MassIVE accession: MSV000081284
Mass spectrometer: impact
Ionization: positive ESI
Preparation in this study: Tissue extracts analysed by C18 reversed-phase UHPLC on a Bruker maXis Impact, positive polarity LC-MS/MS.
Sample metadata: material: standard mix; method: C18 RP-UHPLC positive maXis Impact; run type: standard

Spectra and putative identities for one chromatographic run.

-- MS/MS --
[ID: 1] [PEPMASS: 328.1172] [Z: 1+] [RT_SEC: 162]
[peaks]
238.0860[10000] C15H12NO2+ (loss of C3H6O3)
282.0758[5215] C16H12NO4+ (loss of C2H6O)
310.1072[4177] C18H16NO4+ (loss of H2O)
210.0539[1674] C13H8NO2+
210.0920[1473] C14H12NO+
239.0888[1279]
284.1278[1203] C17H18NO3+ (loss of CO2)
156.0117[1064]
283.0795[876]
212.1060[770] C14H14NO+
328.1195[667] C18H18NO5+ precursor
256.0934[626]
311.1120[549]
182.0596[445] C12H8NO+
290.0105[432]
285.1315[364]
230.9328[334]
269.9226[320]
232.9330[292]
312.1180[279]
284.0869[268]
263.9078[257]
290.8945[255]
250.0039[238]
260.9193[231]
Annotation: Ion C18H18NO5+, likely [M+H]+ of C18H17NO5; structure open. (p = 0.95)

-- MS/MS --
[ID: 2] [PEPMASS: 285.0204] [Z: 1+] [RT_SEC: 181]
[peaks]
108.0443[10000] C6H6NO+
156.0111[9331] C6H6NO2S+ (*S(=O)(=O)c1ccc(N)cc1)
92.0499[7383] C6H6N+ (*c1ccc(N)cc1)
130.0165[1177] C4H5ClN3+ (*Nc1ccc(Cl)nn1)
110.0602[1156] C6H8NO+
109.0480[617]
157.0142[606]
120.0557[415] C6H6N3+
93.0537[371]
65.0396[318] C5H5+
158.0079[305]
132.0128[266]
80.0494[243] C5H6N+
Annotation: Neutral formula C10H9ClN4O2S ([M+H]+); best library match Sulfachloropyridazine, SMILES Nc1ccc(S(=O)(=O)Nc2ccc(Cl)nn2)cc1. Compound class: Benzenoids > Benzene and substituted derivatives.

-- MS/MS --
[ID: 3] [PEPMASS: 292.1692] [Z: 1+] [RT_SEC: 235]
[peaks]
229.1005[10000] C18H13+ (loss of C2H9NO)
191.0852[4048] C15H11+
219.1157[3933] C17H15+ (loss of C3H7NO)
178.0780[3853] C14H10+•
204.0929[3301] C16H12+•
292.1692[2035] C20H22NO+ precursor
228.0939[1968] C18H12+•
91.0552[1887] C7H7+
230.1040[1735]
203.0858[1165] C16H11+ (loss of C4H11NO)
192.0902[1115]
217.1008[1093] C17H13+ (loss of C3H9NO)
179.0825[1035]
84.0815[828] C5H10N+
220.1198[806]
205.0978[720]
232.0882[687]
215.0880[668]
247.1131[563] C18H15O+ (loss of C2H7N)
141.0712[561]
218.1048[538]
193.9456[529]
231.1131[489]
269.9199[458]
231.0776[455]
216.0931[413]
207.0829[395]
202.0777[375]
219.0779[372]
260.9195[359]
251.9245[321]
262.9226[305]
193.1002[294]
129.0698[283]
239.9324[265]
274.1572[256]
Annotation: Ion formula C20H22NO+; adduct and structure open. (p = 0.95)

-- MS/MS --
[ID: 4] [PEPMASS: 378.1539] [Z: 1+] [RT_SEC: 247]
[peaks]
216.1016[10000] C13H14NO2+
217.1068[2280]
188.1078[1940] C12H14NO+
218.1160[853]
160.1120[692] C11H14N+
308.9054[447]
189.1106[423]
204.1007[308]
290.9001[221]
Annotation: Ion formula C19H24NO7+; adduct and structure open. (p = 0.98)

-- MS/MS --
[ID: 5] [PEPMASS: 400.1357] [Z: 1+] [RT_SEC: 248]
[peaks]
216.1020[10000] C13H14NO2+
239.0906[2208]
188.1059[2131]
217.1038[1885]
185.0406[1522]
292.9015[1179]
290.8974[1133]
232.9344[1024]
226.0802[829]
368.8763[823]
298.1061[654]
291.9002[628]
329.9003[615]
215.0244[609]
149.0605[589] C9H9O2+
319.8847[583]
204.1039[563]
338.9049[563]
238.0846[551] C13H13NNaO2+
269.9179[544]
351.8531[544]
336.8815[525]
352.8968[505]
Annotation: Ion formula C19H23NNaO7+; adduct and structure open. This ion alone may not settle the call. (p = 0.96)
